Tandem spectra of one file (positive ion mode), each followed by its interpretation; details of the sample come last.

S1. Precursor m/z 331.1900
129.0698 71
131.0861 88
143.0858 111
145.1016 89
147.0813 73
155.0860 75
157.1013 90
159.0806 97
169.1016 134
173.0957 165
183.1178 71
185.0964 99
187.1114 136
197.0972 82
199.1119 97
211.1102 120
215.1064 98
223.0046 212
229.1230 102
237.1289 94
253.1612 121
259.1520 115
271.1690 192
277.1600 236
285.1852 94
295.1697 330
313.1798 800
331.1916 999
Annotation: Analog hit: Prostaglandin E2 | CCCCCC(O)C=CC1C(O)CC(=O)C1CC=CCCCC(=O)O | [M+H-2H2O]+ | delta +13.9793 | +O -H2. 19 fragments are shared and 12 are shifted. That gives C20H27O4+. The formula is firmer than the structure. Elutes at 9.5 min. Energy setting: 32.
Peak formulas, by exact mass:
  129.0698: C10H9+
  131.0861: C10H11+
  143.0858: C11H11+
  145.1016: C11H13+
  147.0813: C10H11O+
  155.0860: C12H11+
  157.1013: C12H13+
  159.0806: C11H11O+
  169.1016: C13H13+
  173.0957: C12H13O+
  183.1178: C14H15+
  185.0964: C13H13O+
  187.1114: C13H15O+
  197.0972: C14H13O+
  215.1064: C14H15O2+
  229.1230: C15H17O2+
  271.1690: C18H23O2+ (C2H4O2 lost)
  285.1852: C19H25O2+ (CH2O2 lost)
  295.1697: C20H23O2+ (2 H2O lost)
  313.1798: C20H25O3+ (H2O lost)
  331.1916: C20H27O4+ precursor

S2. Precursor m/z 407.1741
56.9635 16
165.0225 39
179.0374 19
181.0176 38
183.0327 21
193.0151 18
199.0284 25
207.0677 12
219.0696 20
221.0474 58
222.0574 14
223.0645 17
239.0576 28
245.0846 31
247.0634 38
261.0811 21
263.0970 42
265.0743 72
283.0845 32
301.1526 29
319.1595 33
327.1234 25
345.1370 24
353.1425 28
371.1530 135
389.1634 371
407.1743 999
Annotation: Not annotated. Elutes at 9.5 min. Energy setting: 32.

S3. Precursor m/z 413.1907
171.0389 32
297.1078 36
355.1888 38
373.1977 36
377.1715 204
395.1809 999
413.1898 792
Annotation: No confident match or formula. Elutes at 9.5 min. Energy setting: 32.

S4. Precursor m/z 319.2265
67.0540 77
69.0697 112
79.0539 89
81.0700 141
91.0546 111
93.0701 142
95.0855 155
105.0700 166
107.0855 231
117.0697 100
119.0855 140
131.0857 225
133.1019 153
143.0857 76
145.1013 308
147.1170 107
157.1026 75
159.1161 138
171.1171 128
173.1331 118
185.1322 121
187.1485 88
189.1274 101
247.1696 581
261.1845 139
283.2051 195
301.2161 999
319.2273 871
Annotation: Composition C20H31O3+; not identified further. Elutes at 9.6 min. Energy setting: 32.
Peak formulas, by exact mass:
  67.0540: C5H7+
  69.0697: C5H9+
  79.0539: C6H7+
  81.0700: C6H9+
  91.0546: C7H7+
  93.0701: C7H9+
  95.0855: C7H11+
  105.0700: C8H9+
  107.0855: C8H11+
  117.0697: C9H9+
  119.0855: C9H11+
  131.0857: C10H11+
  133.1019: C10H13+
  143.0857: C11H11+
  145.1013: C11H13+
  147.1170: C11H15+
  159.1161: C12H15+
  171.1171: C13H15+
  173.1331: C13H17+
  185.1322: C14H17+
  187.1485: C14H19+
  189.1274: C13H17O+
  247.1696: C16H23O2+ (C4H8O lost)
  261.1845: C17H25O2+ (C3H6O lost)
  283.2051: C20H27O+ (2 H2O lost)
  301.2161: C20H29O2+ (H2O lost)
  319.2273: C20H31O3+ precursor

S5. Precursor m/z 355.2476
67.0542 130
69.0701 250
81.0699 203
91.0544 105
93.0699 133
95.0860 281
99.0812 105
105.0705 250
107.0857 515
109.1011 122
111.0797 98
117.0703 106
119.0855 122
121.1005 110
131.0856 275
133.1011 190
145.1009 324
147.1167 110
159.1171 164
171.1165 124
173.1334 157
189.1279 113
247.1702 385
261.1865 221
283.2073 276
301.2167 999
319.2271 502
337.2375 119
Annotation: Composition C20H35O5+; not identified further. Elutes at 9.6 min. Energy setting: 32.
Possible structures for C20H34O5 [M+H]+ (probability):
  CC1CCC2(CO)C(C(=O)O)=CCCC2C1(C)CCC(CO)CCO, p=0.06
  dinoprost, CCCCCC(O)C=CC1C(O)CC(O)C1CC=CCCCC(=O)O, p=0.05
  none of these, p=0.89
Peak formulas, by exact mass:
  67.0542: C5H7+
  69.0701: C5H9+
  81.0699: C6H9+
  91.0544: C7H7+
  93.0699: C7H9+
  95.0860: C7H11+
  99.0812: C6H11O+
  105.0705: C8H9+
  107.0857: C8H11+
  109.1011: C8H13+
  111.0797: C7H11O+
  117.0703: C9H9+
  119.0855: C9H11+
  121.1005: C9H13+
  131.0856: C10H11+
  133.1011: C10H13+
  145.1009: C11H13+
  147.1167: C11H15+
  159.1171: C12H15+
  171.1165: C13H15+
  173.1334: C13H17+
  189.1279: C13H17O+
  301.2167: C20H29O2+ (3 H2O lost)
  319.2271: C20H31O3+ (2 H2O lost)
  337.2375: C20H33O4+ (H2O lost)

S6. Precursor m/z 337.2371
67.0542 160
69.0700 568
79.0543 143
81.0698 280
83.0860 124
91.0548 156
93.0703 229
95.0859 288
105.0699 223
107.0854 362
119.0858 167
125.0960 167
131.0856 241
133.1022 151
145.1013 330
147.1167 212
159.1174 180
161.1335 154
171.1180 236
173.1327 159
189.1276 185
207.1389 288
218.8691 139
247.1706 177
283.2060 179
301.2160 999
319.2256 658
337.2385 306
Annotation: Composition C20H33O4+; not identified further. Elutes at 9.6 min. Energy setting: 32.
Peak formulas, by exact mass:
  67.0542: C5H7+
  69.0700: C5H9+
  79.0543: C6H7+
  81.0698: C6H9+
  83.0860: C6H11+
  91.0548: C7H7+
  93.0703: C7H9+
  95.0859: C7H11+
  105.0699: C8H9+
  107.0854: C8H11+
  119.0858: C9H11+
  125.0960: C8H13O+
  131.0856: C10H11+
  133.1022: C10H13+
  145.1013: C11H13+
  147.1167: C11H15+
  159.1174: C12H15+
  161.1335: C12H17+
  173.1327: C13H17+
  189.1276: C13H17O+
  207.1389: C13H19O2+
  283.2060: C20H27O+ (3 H2O lost)
  301.2160: C20H29O2+ (2 H2O lost)
  337.2385: C20H33O4+ precursor

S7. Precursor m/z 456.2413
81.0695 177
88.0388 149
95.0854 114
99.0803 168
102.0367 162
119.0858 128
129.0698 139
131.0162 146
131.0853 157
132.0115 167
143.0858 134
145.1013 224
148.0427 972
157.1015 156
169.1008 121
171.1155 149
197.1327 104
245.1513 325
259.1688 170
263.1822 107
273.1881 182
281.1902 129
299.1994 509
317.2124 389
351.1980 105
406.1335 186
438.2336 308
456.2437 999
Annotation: Composition C23H38NO6S+; not identified further. Elutes at 9.6 min. Energy setting: 32.
Peak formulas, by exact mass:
  81.0695: C6H9+
  88.0388: C3H6NO2+
  95.0854: C7H11+
  99.0803: C6H11O+
  102.0367: C4H8NS+
  119.0858: C9H11+
  129.0698: C10H9+
  131.0162: C5H7O2S+
  131.0853: C10H11+
  132.0115: C4H6NO2S+
  143.0858: C11H11+
  145.1013: C11H13+
  148.0427: C5H10NO2S+
  157.1015: C12H13+
  169.1008: C13H13+
  197.1327: C15H17+
  259.1688: C17H23O2+
  263.1822: C17H27S+
  273.1881: C15H29O2S+
  281.1902: C20H25O+
  317.2124: C20H29O3+
  351.1980: C20H31O3S+
  456.2437: C23H38NO6S+ precursor

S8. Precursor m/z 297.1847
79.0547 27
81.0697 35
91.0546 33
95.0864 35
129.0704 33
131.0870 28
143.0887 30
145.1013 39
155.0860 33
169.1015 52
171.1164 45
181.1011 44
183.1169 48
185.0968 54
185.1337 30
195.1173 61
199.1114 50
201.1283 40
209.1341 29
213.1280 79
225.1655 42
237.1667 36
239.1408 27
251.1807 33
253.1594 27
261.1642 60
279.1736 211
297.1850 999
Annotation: Composition C20H25O2+; not identified further. Elutes at 9.6 min. Energy setting: 32.
Peak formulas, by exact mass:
  79.0547: C6H7+
  81.0697: C6H9+
  91.0546: C7H7+
  95.0864: C7H11+
  129.0704: C10H9+
  145.1013: C11H13+
  155.0860: C12H11+
  169.1015: C13H13+
  171.1164: C13H15+
  181.1011: C14H13+
  183.1169: C14H15+
  185.0968: C13H13O+
  195.1173: C15H15+
  199.1114: C14H15O+ (C6H10O lost)
  201.1283: C14H17O+ (C6H8O lost)
  213.1280: C15H17O+ (C5H8O lost)
  253.1594: C18H21O+ (C2H4O lost)
  261.1642: C20H21+ (2 H2O lost)
  279.1736: C20H23O+ (H2O lost)
  297.1850: C20H25O2+ precursor

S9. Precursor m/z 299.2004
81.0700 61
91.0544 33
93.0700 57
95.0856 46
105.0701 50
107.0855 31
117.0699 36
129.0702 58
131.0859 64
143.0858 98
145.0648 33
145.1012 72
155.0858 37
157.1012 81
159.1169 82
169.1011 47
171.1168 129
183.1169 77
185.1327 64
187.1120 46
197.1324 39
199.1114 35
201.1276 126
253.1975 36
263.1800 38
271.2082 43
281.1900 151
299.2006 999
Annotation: Composition C20H27O2+; not identified further. Elutes at 9.6 min. Energy setting: 32.
Peak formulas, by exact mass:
  81.0700: C6H9+
  91.0544: C7H7+
  93.0700: C7H9+
  95.0856: C7H11+
  105.0701: C8H9+
  107.0855: C8H11+
  117.0699: C9H9+
  129.0702: C10H9+
  131.0859: C10H11+
  143.0858: C11H11+
  145.0648: C10H9O+
  145.1012: C11H13+
  155.0858: C12H11+
  157.1012: C12H13+
  159.1169: C12H15+
  169.1011: C13H13+
  171.1168: C13H15+
  183.1169: C14H15+
  185.1327: C14H17+
  187.1120: C13H15O+
  197.1324: C15H17+
  199.1114: C14H15O+
  201.1276: C14H17O+ (C6H10O lost)
  263.1800: C20H23+ (2 H2O lost)
  281.1900: C20H25O+ (H2O lost)
  299.2006: C20H27O2+ precursor

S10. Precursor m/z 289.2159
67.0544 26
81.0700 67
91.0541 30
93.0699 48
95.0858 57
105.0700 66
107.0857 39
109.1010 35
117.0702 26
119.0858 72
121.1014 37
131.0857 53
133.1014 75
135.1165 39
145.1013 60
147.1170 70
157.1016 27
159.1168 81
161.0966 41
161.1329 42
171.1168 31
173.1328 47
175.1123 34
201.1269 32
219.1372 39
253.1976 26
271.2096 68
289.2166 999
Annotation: Composition C19H29O2+; not identified further. Elutes at 9.6 min. Energy setting: 32.
Peak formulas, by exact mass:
  67.0544: C5H7+
  81.0700: C6H9+
  91.0541: C7H7+
  93.0699: C7H9+
  95.0858: C7H11+
  105.0700: C8H9+
  107.0857: C8H11+
  109.1010: C8H13+
  117.0702: C9H9+
  119.0858: C9H11+
  121.1014: C9H13+
  131.0857: C10H11+
  133.1014: C10H13+
  135.1165: C10H15+
  145.1013: C11H13+
  147.1170: C11H15+
  157.1016: C12H13+
  159.1168: C12H15+
  161.0966: C11H13O+
  161.1329: C12H17+
  171.1168: C13H15+
  173.1328: C13H17+
  175.1123: C12H15O+
  201.1269: C14H17O+ (C5H12O lost)
  219.1372: C14H19O2+ (C5H10 lost)
  289.2166: C19H29O2+ precursor

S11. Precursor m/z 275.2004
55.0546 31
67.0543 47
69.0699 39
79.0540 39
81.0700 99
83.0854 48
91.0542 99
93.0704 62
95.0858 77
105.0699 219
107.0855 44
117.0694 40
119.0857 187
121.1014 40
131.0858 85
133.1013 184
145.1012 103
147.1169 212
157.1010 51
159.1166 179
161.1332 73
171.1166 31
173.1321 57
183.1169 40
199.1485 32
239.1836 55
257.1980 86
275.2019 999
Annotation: Composition C18H27O2+; not identified further. Elutes at 9.6 min. Energy setting: 32.
Peak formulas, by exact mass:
  55.0546: C4H7+
  67.0543: C5H7+
  69.0699: C5H9+
  79.0540: C6H7+
  81.0700: C6H9+
  83.0854: C6H11+
  91.0542: C7H7+
  93.0704: C7H9+
  95.0858: C7H11+
  105.0699: C8H9+
  107.0855: C8H11+
  117.0694: C9H9+
  119.0857: C9H11+
  121.1014: C9H13+
  131.0858: C10H11+
  133.1013: C10H13+
  145.1012: C11H13+
  147.1169: C11H15+
  157.1010: C12H13+
  159.1166: C12H15+
  161.1332: C12H17+
  171.1166: C13H15+
  173.1321: C13H17+
  199.1485: C15H19+ (C3H8O2 lost)
  275.2019: C18H27O2+ precursor

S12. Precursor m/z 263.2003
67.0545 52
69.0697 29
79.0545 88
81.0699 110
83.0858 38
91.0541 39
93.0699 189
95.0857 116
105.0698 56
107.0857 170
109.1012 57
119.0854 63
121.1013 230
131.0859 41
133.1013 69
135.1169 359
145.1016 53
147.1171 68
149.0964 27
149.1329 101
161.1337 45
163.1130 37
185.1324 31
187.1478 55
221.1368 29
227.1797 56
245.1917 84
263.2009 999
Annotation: Composition C17H27O2+; not identified further. Elutes at 9.6 min. Energy setting: 32.
Peak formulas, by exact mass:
  67.0545: C5H7+
  69.0697: C5H9+
  79.0545: C6H7+
  81.0699: C6H9+
  83.0858: C6H11+
  91.0541: C7H7+
  93.0699: C7H9+
  95.0857: C7H11+
  105.0698: C8H9+
  107.0857: C8H11+
  109.1012: C8H13+
  119.0854: C9H11+
  121.1013: C9H13+
  131.0859: C10H11+
  133.1013: C10H13+
  135.1169: C10H15+
  145.1016: C11H13+
  147.1171: C11H15+
  149.0964: C10H13O+
  149.1329: C11H17+
  185.1324: C14H17+ (C3H10O2 lost)
  187.1478: C14H19+ (C3H8O2 lost)
  227.1797: C17H23+ (2 H2O lost)
  263.2009: C17H27O2+ precursor

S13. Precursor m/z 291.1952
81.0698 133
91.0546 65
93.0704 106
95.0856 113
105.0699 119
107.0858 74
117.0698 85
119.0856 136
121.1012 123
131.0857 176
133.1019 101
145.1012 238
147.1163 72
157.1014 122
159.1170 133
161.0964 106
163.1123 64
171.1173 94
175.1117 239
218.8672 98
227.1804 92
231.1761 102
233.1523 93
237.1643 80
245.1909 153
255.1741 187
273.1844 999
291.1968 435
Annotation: Composition C18H27O3+; not identified further. Elutes at 9.6 min. Energy setting: 32.
Possible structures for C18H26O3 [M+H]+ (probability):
  Ecklonialactone A, CCC1OC(=O)CCCCC=CCC=CC2C1CC1OC12, p=0.07
  CCC1OC2CC3OC(=O)CCCCC=CCC=CC2C31, p=0.03
  none of these, p=0.90
Peak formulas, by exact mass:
  81.0698: C6H9+
  91.0546: C7H7+
  93.0704: C7H9+
  95.0856: C7H11+
  105.0699: C8H9+
  107.0858: C8H11+
  117.0698: C9H9+
  119.0856: C9H11+
  121.1012: C9H13+
  131.0857: C10H11+
  133.1019: C10H13+
  145.1012: C11H13+
  147.1163: C11H15+
  157.1014: C12H13+
  159.1170: C12H15+
  161.0964: C11H13O+
  163.1123: C11H15O+
  171.1173: C13H15+
  175.1117: C12H15O+
  227.1804: C17H23+ (CH2O2 + H2O lost)
  237.1643: C18H21+ (3 H2O lost)
  245.1909: C17H25O+ (CH2O2 lost)
  255.1741: C18H23O+ (2 H2O lost)
  273.1844: C18H25O2+ (H2O lost)
  291.1968: C18H27O3+ precursor

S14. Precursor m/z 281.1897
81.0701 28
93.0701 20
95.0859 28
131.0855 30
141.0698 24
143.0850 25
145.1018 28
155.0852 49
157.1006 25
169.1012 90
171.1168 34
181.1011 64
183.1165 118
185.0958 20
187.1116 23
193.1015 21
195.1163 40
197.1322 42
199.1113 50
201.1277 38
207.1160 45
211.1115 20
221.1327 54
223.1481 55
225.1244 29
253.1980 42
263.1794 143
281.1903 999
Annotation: Composition C20H25O+; not identified further. Elutes at 9.6 min. Energy setting: 32.
Peak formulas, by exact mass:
  81.0701: C6H9+
  93.0701: C7H9+
  95.0859: C7H11+
  131.0855: C10H11+
  141.0698: C11H9+
  143.0850: C11H11+
  145.1018: C11H13+
  155.0852: C12H11+
  157.1006: C12H13+
  169.1012: C13H13+
  171.1168: C13H15+
  181.1011: C14H13+
  183.1165: C14H15+ (C6H10O lost)
  185.0958: C13H13O+ (C7H12 lost)
  187.1116: C13H15O+ (C7H10 lost)
  193.1015: C15H13+ (C5H12O lost)
  195.1163: C15H15+ (C5H10O lost)
  197.1322: C15H17+ (C5H8O lost)
  199.1113: C14H15O+ (C6H10 lost)
  201.1277: C14H17O+ (C6H8 lost)
  211.1115: C15H15O+ (C5H10 lost)
  221.1327: C17H17+ (C3H8O lost)
  223.1481: C17H19+ (C3H6O lost)
  263.1794: C20H23+ (H2O lost)
  281.1903: C20H25O+ precursor

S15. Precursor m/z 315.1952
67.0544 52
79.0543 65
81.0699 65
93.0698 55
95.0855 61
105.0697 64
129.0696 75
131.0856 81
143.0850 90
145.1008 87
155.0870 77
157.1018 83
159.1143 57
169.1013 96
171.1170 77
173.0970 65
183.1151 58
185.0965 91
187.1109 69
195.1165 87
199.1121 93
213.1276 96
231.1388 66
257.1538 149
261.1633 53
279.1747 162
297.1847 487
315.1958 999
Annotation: Composition C20H27O3+; not identified further. Elutes at 9.6 min. Energy setting: 32.
Peak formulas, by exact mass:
  67.0544: C5H7+
  79.0543: C6H7+
  81.0699: C6H9+
  93.0698: C7H9+
  95.0855: C7H11+
  105.0697: C8H9+
  129.0696: C10H9+
  131.0856: C10H11+
  143.0850: C11H11+
  145.1008: C11H13+
  157.1018: C12H13+
  169.1013: C13H13+
  171.1170: C13H15+
  173.0970: C12H13O+
  185.0965: C13H13O+
  195.1165: C15H15+
  199.1121: C14H15O+
  213.1276: C15H17O+
  231.1388: C15H19O2+ (C5H8O lost)
  257.1538: C17H21O2+ (C3H6O lost)
  261.1633: C20H21+ (3 H2O lost)
  279.1747: C20H23O+ (2 H2O lost)
  297.1847: C20H25O2+ (H2O lost)
  315.1958: C20H27O3+ precursor

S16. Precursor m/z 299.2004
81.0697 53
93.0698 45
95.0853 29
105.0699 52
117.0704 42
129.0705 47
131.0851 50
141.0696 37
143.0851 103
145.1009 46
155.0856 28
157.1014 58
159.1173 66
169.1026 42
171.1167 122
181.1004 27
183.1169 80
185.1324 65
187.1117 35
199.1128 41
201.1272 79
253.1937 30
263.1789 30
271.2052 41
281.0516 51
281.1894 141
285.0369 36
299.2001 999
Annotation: Composition C20H27O2+; not identified further. Elutes at 9.6 min. Energy setting: 32.
Peak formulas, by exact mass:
  81.0697: C6H9+
  93.0698: C7H9+
  95.0853: C7H11+
  105.0699: C8H9+
  117.0704: C9H9+
  129.0705: C10H9+
  131.0851: C10H11+
  141.0696: C11H9+
  143.0851: C11H11+
  145.1009: C11H13+
  155.0856: C12H11+
  157.1014: C12H13+
  159.1173: C12H15+
  171.1167: C13H15+
  181.1004: C14H13+
  183.1169: C14H15+
  185.1324: C14H17+
  187.1117: C13H15O+
  199.1128: C14H15O+
  201.1272: C14H17O+ (C6H10O lost)
  263.1789: C20H23+ (2 H2O lost)
  271.2052: C19H27O+ (CO lost)
  281.1894: C20H25O+ (H2O lost)
  299.2001: C20H27O2+ precursor

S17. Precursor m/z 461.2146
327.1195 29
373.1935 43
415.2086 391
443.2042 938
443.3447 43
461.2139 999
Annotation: Likely formula C23H34O8 ([M+Na]+, ion C23H34NaO8+). Elutes at 9.6 min. Energy setting: 32.
Peak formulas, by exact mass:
  415.2086: C22H32NaO6+ (CH2O2 lost)
  443.2042: C23H32NaO7+ (H2O lost)
  461.2139: C23H34NaO8+ precursor

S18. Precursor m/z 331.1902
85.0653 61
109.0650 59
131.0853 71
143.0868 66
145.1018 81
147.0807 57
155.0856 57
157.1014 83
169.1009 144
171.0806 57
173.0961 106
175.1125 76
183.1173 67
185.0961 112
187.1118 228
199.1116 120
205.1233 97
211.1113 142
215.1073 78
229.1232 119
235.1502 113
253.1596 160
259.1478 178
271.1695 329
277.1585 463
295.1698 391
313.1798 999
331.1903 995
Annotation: Composition C20H27O4+; not identified further. Elutes at 9.6 min. Energy setting: 32.
Peak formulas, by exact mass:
  85.0653: C5H9O+
  109.0650: C7H9O+
  131.0853: C10H11+
  145.1018: C11H13+
  147.0807: C10H11O+
  155.0856: C12H11+
  157.1014: C12H13+
  169.1009: C13H13+
  171.0806: C12H11O+
  173.0961: C12H13O+
  175.1125: C12H15O+
  183.1173: C14H15+
  185.0961: C13H13O+
  187.1118: C13H15O+
  199.1116: C14H15O+
  205.1233: C13H17O2+
  211.1113: C15H15O+
  215.1073: C14H15O2+
  229.1232: C15H17O2+
  253.1596: C18H21O+ (C2H6O3 lost)
  259.1478: C20H19+ (H8O4 lost)
  271.1695: C18H23O2+ (C2H4O2 lost)
  277.1585: C20H21O+ (3 H2O lost)
  295.1698: C20H23O2+ (2 H2O lost)
  313.1798: C20H25O3+ (H2O lost)
  331.1903: C20H27O4+ precursor

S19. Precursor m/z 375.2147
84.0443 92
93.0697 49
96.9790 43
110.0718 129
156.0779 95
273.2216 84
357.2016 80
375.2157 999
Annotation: Composition C20H32NaO5+; not identified further. This ion alone may not settle the call. Elutes at 9.7 min. Energy setting: 32.
Peak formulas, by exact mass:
  93.0697: C7H9+
  273.2216: C19H29O+
  375.2157: C20H32NaO5+ precursor

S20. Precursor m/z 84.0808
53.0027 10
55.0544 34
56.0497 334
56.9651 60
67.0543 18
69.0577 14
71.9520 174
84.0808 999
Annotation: Composition C5H10N+; not identified further. Elutes at 9.7 min. Energy setting: 32.
Possible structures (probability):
  Prolinol, OCC1CCCN1 as [M+H-H2O]+, p=0.19
  piperidin-3-ol, OC1CCCNC1 as [M+H-H2O]+, p=0.10
  Tetrahydropyridine, C1=CNCCC1 as [M+H]+, p=0.05
  none of these, p=0.66
Peak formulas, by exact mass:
  55.0544: C4H7+ (CH3N lost)
  56.0497: C3H6N+ (C2H4 lost)
  67.0543: C5H7+ (NH3 lost)
  84.0808: C5H10N+ precursor

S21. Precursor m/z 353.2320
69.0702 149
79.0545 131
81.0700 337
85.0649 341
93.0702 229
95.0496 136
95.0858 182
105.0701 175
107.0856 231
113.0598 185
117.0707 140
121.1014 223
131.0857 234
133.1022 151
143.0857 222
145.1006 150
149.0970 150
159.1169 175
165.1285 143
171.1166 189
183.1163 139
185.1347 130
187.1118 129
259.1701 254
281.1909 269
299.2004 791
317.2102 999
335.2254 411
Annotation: Composition C20H33O5+; not identified further. Elutes at 9.7 min. Energy setting: 32.
Possible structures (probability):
  PGI2, CCCCCC(O)C=CC1C(O)CC2OC(=CCCCC(=O)O)CC21 as [M+H]+, p=0.07
  PGF3alpha (LMFA03010138), CCC=CCC(O)C=CC1C(O)CC(O)C1CC=CCCCC(=O)O as [M+H]+, p=0.04
  20-hydroxy-PGF2alpha (LMFA03010029), O=C(O)CCCC=CCC1C(O)CC(O)C1C=CC(O)CCCCCO as [M+H-H2O]+, p=0.04
  none of these, p=0.85
Peak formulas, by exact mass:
  69.0702: C5H9+
  79.0545: C6H7+
  81.0700: C6H9+
  85.0649: C5H9O+
  93.0702: C7H9+
  95.0496: C6H7O+
  95.0858: C7H11+
  105.0701: C8H9+
  107.0856: C8H11+
  113.0598: C6H9O2+
  117.0707: C9H9+
  121.1014: C9H13+
  131.0857: C10H11+
  133.1022: C10H13+
  143.0857: C11H11+
  145.1006: C11H13+
  149.0970: C10H13O+
  159.1169: C12H15+
  165.1285: C11H17O+
  171.1166: C13H15+
  183.1163: C14H15+
  187.1118: C13H15O+
  259.1701: C17H23O2+ (C3H10O3 lost)
  281.1909: C20H25O+ (H8O4 lost)
  299.2004: C20H27O2+ (3 H2O lost)
  317.2102: C20H29O3+ (2 H2O lost)

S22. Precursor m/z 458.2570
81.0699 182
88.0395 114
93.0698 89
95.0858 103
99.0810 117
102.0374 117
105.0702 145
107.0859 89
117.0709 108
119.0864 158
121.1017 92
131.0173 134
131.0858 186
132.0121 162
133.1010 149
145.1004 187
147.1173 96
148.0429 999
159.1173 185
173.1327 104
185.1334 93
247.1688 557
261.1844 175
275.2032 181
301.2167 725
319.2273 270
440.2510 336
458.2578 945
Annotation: Composition C23H40NO6S+; not identified further. Elutes at 9.7 min. Energy setting: 32.
Peak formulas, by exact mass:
  81.0699: C6H9+
  88.0395: C3H6NO2+
  93.0698: C7H9+
  95.0858: C7H11+
  99.0810: C6H11O+
  102.0374: C4H8NS+
  105.0702: C8H9+
  107.0859: C8H11+
  117.0709: C9H9+
  119.0864: C9H11+
  121.1017: C9H13+
  131.0858: C10H11+
  132.0121: C4H6NO2S+
  133.1010: C10H13+
  145.1004: C11H13+
  147.1173: C11H15+
  148.0429: C5H10NO2S+
  159.1173: C12H15+
  173.1327: C13H17+
  185.1334: C14H17+
  247.1688: C16H23O2+
  261.1844: C17H25O2+
  275.2032: C15H31O2S+
  301.2167: C20H29O2+
  319.2273: C20H31O3+
  458.2578: C23H40NO6S+ precursor

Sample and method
Sample origin: Homo sapiens
Mass spectrometer: Thermo Q Exactive HF-X Orbitrap
Run details: birth outcome: Live birth; material: seminal plasma; clinical group: normal semen quality; chromatography: Reversed phase; Acquity UPLC HSS T3 C18 (100 x 2.1mm, 1.8um); seminal quality: NSQ
Study: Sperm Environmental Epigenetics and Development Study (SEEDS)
